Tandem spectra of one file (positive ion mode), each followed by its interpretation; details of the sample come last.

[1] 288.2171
m/z 83.0857; 245 C6H11+ / 109.1009; 51 C8H13+ / 113.0597; 73 C6H9O2+ / 121.1013; 65 / 123.1169; 82 / 135.1171; 90 / 147.1165; 53 C11H15+ / 163.1124; 83 / 175.1484; 104 C13H19+ / 179.1798; 80 C13H23+ / 189.1647; 62 C14H21+ (loss of CH9NO4) / 193.1589; 263 C13H21O+ (loss of C2H9NO3) / 207.1745; 213 C14H23O+ (loss of CH7NO3) / 221.1540; 612 C14H21O2+ (loss of CH9NO2) / 225.1855; 130 C14H25O2+ (loss of CH5NO2) / 239.1645; 999 C14H23O3+ (loss of CH7NO) / 257.1752; 108 C14H25O4+ (loss of CH5N) / 271.1905; 353 C15H27O4+ (loss of NH3)
Call: The ion is C15H30NO4+. Estimated probability 1.00. RT 8.3 min.

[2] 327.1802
m/z 151.0392; 204 C8H7O3+ / 155.0340; 95 C7H7O4+ / 169.0496; 147 C8H9O4+ / 179.0340; 561 C9H7O4+ / 181.0861; 92 C10H13O3+ / 197.0446; 819 C9H9O5+ / 207.1018; 249 C12H15O3+ / 211.0968; 65 C11H15O4+ / 215.0552; 999 C9H11O6+ / 225.1124; 345 C12H17O4+ / 235.0967; 496 / 253.1072; 304 C13H17O5+ (loss of C4H10O) / 267.1587; 54 C15H23O4+ (loss of C2H4O2) / 271.1176; 538 C13H19O6+ (loss of C4H8) / 281.1754; 49 C16H25O4+ (loss of CH2O2) / 309.1695; 962 C17H25O5+ (loss of H2O) / 327.1802; 580 precursor
Call: The ion is C17H27O6+. Estimated probability 1.00. RT 7.8 min.

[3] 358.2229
m/z 111.0805; 49 C7H11O+ / 125.0961; 57 C8H13O+ / 147.1169; 127 C11H15+ / 151.1118; 75 / 167.1068; 102 C10H15O2+ / 171.0653; 50 C8H11O4+ / 189.1639; 369 C14H21+ / 199.0966; 59 C10H15O4+ / 213.1123; 118 C11H17O4+ / 227.0917; 64 C11H15O5+ / 249.1849; 57 C16H25O2+ / 259.1693; 109 C17H23O2+ (loss of CH9NO4) / 277.1797; 229 C17H25O3+ (loss of CH7NO3) / 287.1640; 52 C18H23O3+ (loss of H9NO3) / 295.1902; 131 C17H27O4+ (loss of CH5NO2) / 305.1745; 169 C18H25O4+ (loss of 2 H2O + NH3) / 323.1854; 999 C18H27O5+ (loss of H2O + NH3) / 341.1963; 173 C18H29O6+ (loss of NH3)
Call: C18H32NO6+; most likely C18H28O6 as [M+NH4]+. No structure assigned. Estimated probability 0.99. RT 7.7 min.

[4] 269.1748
m/z 81.0701; 185 C6H9+ / 107.0856; 141 C8H11+ / 109.0649; 139 C7H9O+ / 111.0442; 163 / 113.0598; 117 / 121.1013; 142 / 127.0755; 129 / 133.1013; 150 C10H13+ / 135.1169; 203 / 141.0912; 176 / 163.1483; 267 C12H19+ / 173.1328; 398 C13H17+ (loss of C2H8O4) / 191.1432; 533 C13H19O+ (loss of C2H6O3) / 201.1275; 177 C14H17O+ (loss of CH8O3) / 209.1539; 127 C13H21O2+ (loss of C2H4O2) / 219.1384; 999 C14H19O2+ (loss of CH6O2) / 251.1643; 182 C15H23O3+ (loss of H2O) / 255.1593; 117
Call: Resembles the [M+H]+ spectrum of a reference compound (CC(C(=O)O)=C1CCC2(C)CCC(=O)C(C)C2C1=O, m/z 265.1434); the precursor differs by +H4. (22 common, 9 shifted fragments) That gives C15H24O4 ([M+H]+). The formula is firmer than the structure. RT 7.7 min.

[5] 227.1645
m/z 81.0700; 73 C6H9+ / 83.0856; 97 C6H11+ / 93.0699; 61 C7H9+ / 107.0855; 999 C8H11+ / 109.0648; 79 C7H9O+ / 109.1012; 155 C8H13+ / 121.1012; 199 / 123.1168; 475 / 125.0960; 327 C8H13O+ / 133.1011; 64 C10H13+ (loss of C3H10O3) / 135.1167; 76 / 139.0753; 54 C8H11O2+ (loss of C5H12O) / 151.1118; 409 / 153.0910; 679 C9H13O2+ (loss of C4H10O) / 163.1481; 521 C12H19+ (loss of CH2O2 + H2O) / 181.1586; 110 C12H21O+ (loss of CH2O2) / 191.1430; 54 C13H19O+ (loss of 2 H2O) / 209.1536; 645 C13H21O2+ (loss of H2O)
Call: C13H23O3+; most likely C13H22O3 as [M+H]+. No structure assigned. Estimated probability 0.85. RT 8.6 min.

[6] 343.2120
m/z 83.0858; 999 C6H11+ / 123.1170; 386 / 139.0755; 241 C8H11O2+ / 147.1170; 185 C11H15+ / 165.0914; 195 C10H13O2+ / 167.0706; 194 C9H11O3+ / 183.1019; 342 C10H15O3+ / 233.1902; 748 C16H25O+ / 243.1745; 360 C17H23O+ / 247.1696; 997 C16H23O2+ (loss of C2H8O4) / 251.1280; 329 / 251.2005; 187 C16H27O2+ (loss of C2H4O4) / 261.1851; 791 C17H25O2+ (loss of CH6O4) / 265.1798; 601 C16H25O3+ (loss of C2H6O3) / 279.1955; 582 C17H27O3+ (loss of CH2O2 + H2O) / 289.1798; 418 C18H25O3+ (loss of 3 H2O) / 297.2059; 563 C17H29O4+ (loss of CH2O2) / 307.1901; 634 C18H27O4+ (loss of 2 H2O)
Call: The ion is C18H31O6+. Estimated probability 0.97. RT 8.4 min.

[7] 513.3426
m/z 83.0856; 88 C6H11+ / 109.1011; 46 C8H13+ / 113.0596; 72 C6H9O2+ / 135.1168; 60 / 137.0960; 45 C9H13O+ / 147.1168; 45 C11H15+ / 163.1117; 103 C11H15O+ / 175.1481; 121 C13H19+ / 183.1016; 70 C10H15O3+ / 193.1586; 268 C13H21O+ / 221.1537; 551 C14H21O2+ / 239.1641; 999 C14H23O3+ / 257.1745; 121 C14H25O4+
Call: The ion is C28H49O8+. Estimated probability 0.97. RT 8.6 min.

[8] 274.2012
m/z 83.0856; 288 C6H11+ / 109.1012; 41 C8H13+ / 113.0596; 55 C6H9O2+ / 119.0855; 41 C9H11+ / 121.1011; 90 / 123.1168; 55 / 133.1011; 59 C10H13+ / 135.1168; 200 / 137.0962; 41 C9H13O+ / 137.1324; 203 C10H17+ / 151.1118; 121 / 165.1638; 43 C12H21+ / 175.1482; 300 C13H19+ (loss of CH9NO4) / 193.1586; 999 C13H21O+ (loss of CH7NO3) / 211.1693; 230 C13H23O2+ (loss of CH5NO2) / 221.1536; 62 C14H21O2+ (loss of 2 H2O + NH3) / 257.1746; 625 C14H25O4+ (loss of NH3)
Call: The ion is C14H28NO4+. Estimated probability 1.00. RT 7.6 min.

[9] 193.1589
m/z 81.0701; 65 C6H9+ / 83.0858; 53 C6H11+ / 93.0700; 41 C7H9+ / 95.0857; 179 C7H11+ (loss of C6H10O) / 107.0856; 88 C8H11+ (loss of C5H10O) / 109.1013; 439 C8H13+ (loss of C5H8O) / 119.0857; 137 C9H11+ (loss of C4H10O) / 121.1014; 208 / 123.0808; 68 C8H11O+ (loss of C5H10) / 123.1169; 287 / 133.1013; 166 C10H13+ (loss of C3H8O) / 135.1169; 425 / 137.0963; 246 C9H13O+ (loss of C4H8) / 137.1327; 66 C10H17+ (loss of C3H4O) / 151.1120; 212 / 165.1641; 186 C12H21+ (loss of CO) / 175.1483; 247 C13H19+ (loss of H2O) / 193.1589; 999 precursor
Call: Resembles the [M+H-2H2O]+ spectrum of Dihydrojasmonic Acid (CCCCCC1C(=O)CCC1CC(=O)O, m/z 177.1274); the precursor differs by +CH4. 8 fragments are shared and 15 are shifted. Ion formula C13H21O+. Treat the relationship as a lead only. Co-elutes with scan 7, which gives this ion as a fragment: possibly formed in the source. RT 8.5 min.

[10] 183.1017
m/z 95.0856; 133 C7H11+ (loss of C3H4O3) / 109.1013; 999 C8H13+ (loss of C2H2O3) / 137.0963; 642 C9H13O+ (loss of CH2O2) / 183.1018; 67 precursor
Call: The ion is C10H15O3+. Estimated probability 1.00. RT 8.4 min.

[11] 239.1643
m/z 81.0701; 112 C6H9+ / 83.0857; 999 C6H11+ / 95.0856; 210 C7H11+ / 107.0855; 115 C8H11+ / 109.1012; 323 C8H13+ / 113.0597; 139 C6H9O2+ / 119.0856; 236 C9H11+ / 121.1012; 356 / 123.1168; 309 / 133.1012; 367 C10H13+ / 135.1168; 923 / 137.0962; 206 C9H13O+ / 137.1325; 569 C10H17+ / 151.1118; 390 / 165.1639; 111 / 175.1482; 792 C13H19+ (loss of CH2O2 + H2O) / 193.1587; 684 C13H21O+ (loss of CH2O2) / 221.1538; 143 C14H21O2+ (loss of H2O)
Call: Level 3: related to the [M+H-H2O]+ ion of Brassylic acid, O=C(O)CCCCCCCCCCCC(=O)O, with +C (+12.0000 Da). 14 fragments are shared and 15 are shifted. Ion formula C14H23O3+. The link is tentative. RT 7.6 min.

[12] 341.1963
m/z 111.0806; 71 C7H11O+ / 125.0962; 93 C8H13O+ / 147.1170; 185 C11H15+ / 151.1118; 121 / 167.1069; 233 C10H15O2+ / 171.0654; 104 C8H11O4+ / 189.1640; 888 C14H21+ / 199.0968; 85 C10H15O4+ / 213.1122; 180 C11H17O4+ / 227.0918; 75 C11H15O5+ / 231.1747; 57 C16H23O+ / 249.1850; 111 C16H25O2+ (loss of C2H4O4) / 259.1694; 199 C17H23O2+ (loss of CH6O4) / 277.1798; 267 C17H25O3+ (loss of CH2O2 + H2O) / 295.1906; 137 C17H27O4+ (loss of CH2O2) / 305.1745; 237 C18H25O4+ (loss of 2 H2O) / 323.1854; 999 C18H27O5+ (loss of H2O) / 341.1959; 52 precursor
Call: The ion is C18H29O6+. Estimated probability 0.96. RT 7.7 min.

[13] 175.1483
m/z 81.0700; 26 C6H9+ (loss of C7H10) / 105.0700; 92 C8H9+ (loss of C5H10) / 107.0856; 29 C8H11+ (loss of C5H8) / 119.0857; 498 C9H11+ (loss of C4H8) / 133.1013; 649 C10H13+ (loss of C3H6) / 147.1170; 88 C11H15+ (loss of C2H4) / 175.1484; 999 precursor
Call: The ion is C13H19+. Estimated probability 1.00. RT 7.6 min.

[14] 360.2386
m/z 139.0755; 261 C8H11O2+ / 147.1169; 74 C11H15+ / 149.1327; 64 C11H17+ / 151.1119; 110 / 179.1068; 371 C11H15O2+ / 195.1381; 73 C12H19O2+ / 205.1228; 69 / 205.1953; 95 C15H25+ / 233.1903; 611 C16H25O+ / 243.1746; 266 C17H23O+ / 251.1280; 105 / 251.2006; 122 C16H27O2+ / 261.1851; 627 C17H25O2+ (loss of CH9NO4) / 271.1693; 126 C18H23O2+ (loss of H11NO4) / 279.1955; 342 C17H27O3+ (loss of CH7NO3) / 289.1798; 937 C18H25O3+ (loss of H9NO3) / 307.1903; 954 C18H27O4+ (loss of 2 H2O + NH3) / 325.2011; 999 C18H29O5+ (loss of H2O + NH3)
Call: C18H34NO6+; most likely C18H30O6 as [M+NH4]+. No structure assigned. Estimated probability 0.96. RT 8.1 min.

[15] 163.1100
m/z 79.0544; 53 C6H7+ (loss of C5H8O) / 91.0543; 76 C7H7+ (loss of C4H8O) / 93.0700; 244 C7H9+ (loss of C4H6O) / 105.0700; 58 C8H9+ (loss of C3H6O) / 107.0856; 927 C8H11+ (loss of C3H4O) / 119.0857; 72 C9H11+ (loss of C2H4O) / 135.1169; 999 / 163.1119; 673 precursor
Call: The ion is C11H15O+. Estimated probability 0.92. RT 8.4 min.
Possible structures for C11H16O2 [M+H-H2O]+ (probability): Dihydroactinidiolide, CC1(C)CCCC2(C)OC(=O)C=C12 (0.11); something else (0.89)

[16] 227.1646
m/z 81.0701; 49 C6H9+ / 95.0856; 107 C7H11+ / 99.0805; 60 / 107.0856; 148 C8H11+ / 109.1013; 94 C8H13+ / 111.0805; 57 / 113.0597; 436 C6H9O2+ / 121.1012; 127 / 123.1169; 261 / 125.0961; 85 C8H13O+ / 133.1012; 226 C10H13+ (loss of C3H10O3) / 135.1168; 999 / 151.1118; 789 / 163.1482; 309 C12H19+ (loss of CH2O2 + H2O) / 169.1224; 132 C10H17O2+ (loss of C3H6O) / 173.1326; 79 C13H17+ (loss of 3 H2O) / 191.1431; 450 C13H19O+ (loss of 2 H2O) / 209.1537; 637 C13H21O2+ (loss of H2O)
Call: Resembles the [M+H]+ spectrum of Loliolide (CC1(C)CC(O)CC2(C)OC(=O)C=C12, m/z 197.1172); the precursor differs by +C2H6. 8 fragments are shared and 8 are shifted. So [M+H]+ of C13H22O3. The formula is firmer than the structure. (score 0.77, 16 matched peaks). RT 8.0 min.

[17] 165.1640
m/z 81.0701; 173 C6H9+ (loss of C6H12) / 83.0858; 46 C6H11+ (loss of C6H10) / 95.0856; 405 C7H11+ (loss of C5H10) / 109.1013; 999 C8H13+ (loss of C4H8) / 123.1170; 467 / 165.1640; 270 precursor
Call: The ion is C12H21+. Estimated probability 1.00. RT 7.7 min.

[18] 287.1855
m/z 81.0701; 217 C6H9+ / 83.0857; 354 C6H11+ / 95.0857; 319 C7H11+ / 107.0857; 165 C8H11+ / 121.1012; 111 / 123.1170; 184 / 137.1327; 731 C10H17+ / 143.0705; 120 C7H11O3+ / 149.1325; 125 C11H17+ / 155.1432; 146 C10H19O+ / 163.1485; 109 C12H19+ / 173.1327; 249 C13H17+ / 183.1382; 225 C11H19O2+ / 191.1433; 316 C13H19O+ (loss of C2H8O4) / 209.1537; 147 C13H21O2+ (loss of C2H6O3) / 219.1384; 999 C14H19O2+ (loss of CH8O3) / 237.1489; 844 C14H21O3+ (loss of CH6O2) / 269.1750; 611 C15H25O4+ (loss of H2O)
Call: C15H27O5+; most likely C15H26O5 as [M+H]+. No structure assigned. Estimated probability 0.93. RT 8.2 min.

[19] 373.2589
m/z 83.0857; 233 C6H11+ / 109.1013; 50 C8H13+ / 113.0598; 89 C6H9O2+ / 121.1013; 80 / 123.1168; 47 / 129.0911; 69 C7H13O2+ / 133.1012; 69 C10H13+ / 135.1169; 205 / 137.0963; 60 C9H13O+ / 137.1326; 165 C10H17+ / 151.1119; 112 / 175.1483; 306 C13H19+ / 193.1588; 999 C13H21O+ / 211.1695; 127 C13H23O2+ / 221.1539; 827 / 239.1644; 113 C14H23O3+ / 257.1747; 187 C14H25O4+ / 355.2483; 177 C20H35O5+ (loss of H2O)
Call: C20H37O6+; most likely C20H36O6 as [M+H]+. No structure assigned. Estimated probability 0.87. RT 8.4 min.

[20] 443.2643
m/z 123.1170; 417 / 151.1120; 299 / 183.1382; 270 C11H19O2+ / 191.1431; 303 C13H19O+ / 219.1383; 340 C14H19O2+ / 237.1487; 137 C14H21O3+ / 283.2059; 146 C20H27O+ / 301.2162; 330 C20H29O2+ / 311.2005; 217 C21H27O2+ / 319.2268; 169 C20H31O3+ / 329.2114; 782 C21H29O3+ / 347.2225; 548 C21H31O4+ (loss of C2H8O4) / 357.2065; 999 C22H29O4+ (loss of CH10O4) / 361.2376; 247 C22H33O4+ (loss of CH6O4) / 375.2171; 722 C22H31O5+ (loss of CH8O3) / 379.2484; 250 C22H35O5+ (loss of CH2O2 + H2O) / 389.2328; 649 C23H33O5+ (loss of 3 H2O) / 407.2433; 264 C23H35O6+ (loss of 2 H2O)
Call: The ion is C23H39O8+. Estimated probability 0.97. RT 8.4 min.

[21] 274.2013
m/z 83.0856; 141 / 109.1011; 81 C8H13+ / 113.0596; 126 / 121.1011; 61 / 133.1011; 45 C10H13+ / 135.1167; 108 / 137.0960; 80 C9H13O+ / 147.1167; 82 C11H15+ / 163.1117; 149 C11H15O+ / 175.1481; 165 C13H19+ (loss of CH9NO4) / 183.1015; 88 / 193.1586; 424 C13H21O+ (loss of CH7NO3) / 203.1430; 41 C14H19O+ (loss of H9NO3) / 221.1537; 730 C14H21O2+ (loss of 2 H2O + NH3) / 239.1641; 999 C14H23O3+ (loss of H2O + NH3) / 257.1745; 86 C14H25O4+ (loss of NH3)
Call: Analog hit: 3-(5,6-dihydroxyheptyl)-4-methyl-2H-furan-5-one | CC1=C(CCCCC(O)C(C)O)COC1=O | [M+NH4]+ | delta +28.0313 | +C2H4. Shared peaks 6, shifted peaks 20. Formula C14H24O4, [M+NH4]+. The link is tentative. RT 8.5 min.

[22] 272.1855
m/z 81.0700; 42 C6H9+ / 83.0856; 41 C6H11+ / 109.0648; 56 C7H9O+ / 111.0441; 60 / 111.0805; 56 / 123.1169; 84 / 127.0754; 184 / 139.0754; 44 / 151.1118; 46 / 163.1482; 126 C12H19+ / 173.1326; 86 C13H17+ (loss of CH9NO4) / 191.1431; 320 C13H19O+ (loss of CH7NO3) / 201.1273; 54 C14H17O+ (loss of H9NO3) / 209.1537; 94 C13H21O2+ (loss of CH5NO2) / 219.1382; 477 C14H19O2+ (loss of 2 H2O + NH3) / 237.1486; 133 C14H21O3+ (loss of H2O + NH3) / 255.1591; 999 C14H23O4+ (loss of NH3)
Call: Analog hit: Isolactarorufin | CC1(C)CC2C(C1)C(C)(O)C13CC1(COC3=O)C2O | [M+NH4]+ | delta -12.0000 | -C. 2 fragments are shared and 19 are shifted. So [M+NH4]+ of C14H22O4. The scaffold is a hypothesis. RT 7.7 min.

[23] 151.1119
m/z 81.0701; 53 C6H9+ (loss of C4H6O) / 95.0856; 23 C7H11+ (loss of C3H4O) / 109.1013; 102 C8H13+ (loss of C2H2O) / 121.0649; 30 C8H9O+ (loss of C2H6) / 123.0806; 46 C8H11O+ (loss of C2H4) / 123.1169; 162 / 133.1013; 28 C10H13+ (loss of H2O) / 135.0805; 16 C9H11O+ (loss of CH4) / 136.0884; 308 C9H12O+• / 151.1119; 999
Call: The ion is C10H15O+. Estimated probability 1.00. RT 7.7 min.

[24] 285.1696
m/z 109.1013; 62 C8H13+ / 151.1119; 132 / 183.1381; 53 C11H19O2+ / 211.1331; 999 C12H19O3+ (loss of C3H6O2) / 239.1644; 142 C14H23O3+ (loss of CH2O2)
Call: The ion is C15H25O5+. Estimated probability 0.99. RT 8.4 min.

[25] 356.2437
m/z 111.0807; 132 C7H11O+ / 133.1014; 119 C10H13+ / 169.1225; 185 C10H17O2+ / 183.1383; 174 C11H19O2+ / 199.1485; 141 / 205.1229; 128 / 211.1331; 128 C12H19O3+ / 243.1750; 153 C17H23O+ / 245.1540; 152 C16H21O2+ / 257.1903; 230 C18H25O+ (loss of CH9NO4) / 261.1855; 136 C17H25O2+ (loss of C2H9NO3) / 267.1748; 116 C19H23O+ (loss of H11NO4) / 279.1957; 159 C17H27O3+ (loss of C2H7NO2) / 285.1852; 305 C19H25O2+ (loss of H9NO3) / 293.2114; 137 C18H29O3+ (loss of CH5NO2) / 303.1956; 680 C19H27O3+ (loss of 2 H2O + NH3) / 321.2064; 999 C19H29O4+ (loss of H2O + NH3) / 339.2173; 362 C19H31O5+ (loss of NH3)
Call: C19H34NO5+; most likely C19H30O5 as [M+NH4]+. No structure assigned. Estimated probability 0.99. RT 8.2 min.

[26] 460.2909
m/z 123.1169; 204 / 151.1118; 137 / 191.1431; 323 C13H19O+ / 219.1382; 255 C14H19O2+ / 283.2052; 197 C20H27O+ / 301.2160; 404 C20H29O2+ / 311.2003; 209 C21H27O2+ / 319.2268; 252 C20H31O3+ / 329.2113; 862 C21H29O3+ / 347.2222; 645 C21H31O4+ / 357.2065; 735 C22H29O4+ / 361.2379; 322 C22H33O4+ (loss of CH9NO4) / 365.2329; 156 C21H33O5+ (loss of C2H9NO3) / 375.2170; 797 C22H31O5+ (loss of CH11NO3) / 379.2483; 372 C22H35O5+ (loss of CH7NO3) / 389.2327; 999 C23H33O5+ (loss of H9NO3) / 407.2433; 955 C23H35O6+ (loss of 2 H2O + NH3) / 425.2536; 171 C23H37O7+ (loss of H2O + NH3)
Call: C23H42NO8+; most likely C23H38O8 as [M+NH4]+. No structure assigned. Estimated probability 0.99. RT 8.4 min.

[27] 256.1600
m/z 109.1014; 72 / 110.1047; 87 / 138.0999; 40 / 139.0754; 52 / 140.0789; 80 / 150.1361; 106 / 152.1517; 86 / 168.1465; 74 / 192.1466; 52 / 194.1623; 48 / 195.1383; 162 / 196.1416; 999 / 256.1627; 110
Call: Not annotated. RT 8.5 min.

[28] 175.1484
m/z 81.0701; 24 C6H9+ (loss of C7H10) / 88.0217; 35 / 105.0700; 92 C8H9+ (loss of C5H10) / 107.0856; 26 C8H11+ (loss of C5H8) / 119.0856; 501 C9H11+ (loss of C4H8) / 130.0321; 32 / 133.1013; 572 C10H13+ (loss of C3H6) / 147.1169; 304 C11H15+ (loss of C2H4) / 175.1483; 999 precursor
Call: The ion is C13H19+. Estimated probability 1.00. RT 8.4 min.
Possible structures for C13H20O [M+H-H2O]+ (probability): 2,5,5-trimethyl-1,3,6,7-tetrahydronaphthalen-2-ol, CC1(O)CC=C2C(=CCCC2(C)C)C1 (0.12); CC1=CC2=CC(O)CC(C)(C)C2CC1 (in silico) (0.03); something else (0.85)

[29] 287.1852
m/z 111.0441; 120 C6H7O2+ / 113.0598; 165 C6H9O2+ / 133.1012; 124 C10H13+ / 135.1169; 160 / 141.0911; 153 C8H13O2+ / 163.1484; 248 C12H19+ / 173.1327; 284 C13H17+ / 191.1431; 535 C13H19O+ (loss of C2H8O4) / 201.1275; 162 C14H17O+ (loss of CH10O4) / 209.1541; 243 C13H21O2+ (loss of C2H6O3) / 211.1330; 198 C12H19O3+ (loss of C3H8O2) / 219.1383; 999 C14H19O2+ (loss of CH8O3) / 223.1694; 190 C14H23O2+ (loss of CH2O2 + H2O) / 233.1539; 115 C15H21O2+ (loss of 3 H2O) / 237.1486; 185 C14H21O3+ (loss of CH6O2) / 251.1643; 414 C15H23O3+ (loss of 2 H2O) / 255.1592; 230 C14H23O4+ (loss of CH4O) / 269.1749; 198 C15H25O4+ (loss of H2O)
Call: C15H27O5+; most likely C15H26O5 as [M+H]+. No structure assigned. Estimated probability 0.96. RT 7.7 min.

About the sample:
Source given for the study: environmental samples
Instrument: Q Exactive
Run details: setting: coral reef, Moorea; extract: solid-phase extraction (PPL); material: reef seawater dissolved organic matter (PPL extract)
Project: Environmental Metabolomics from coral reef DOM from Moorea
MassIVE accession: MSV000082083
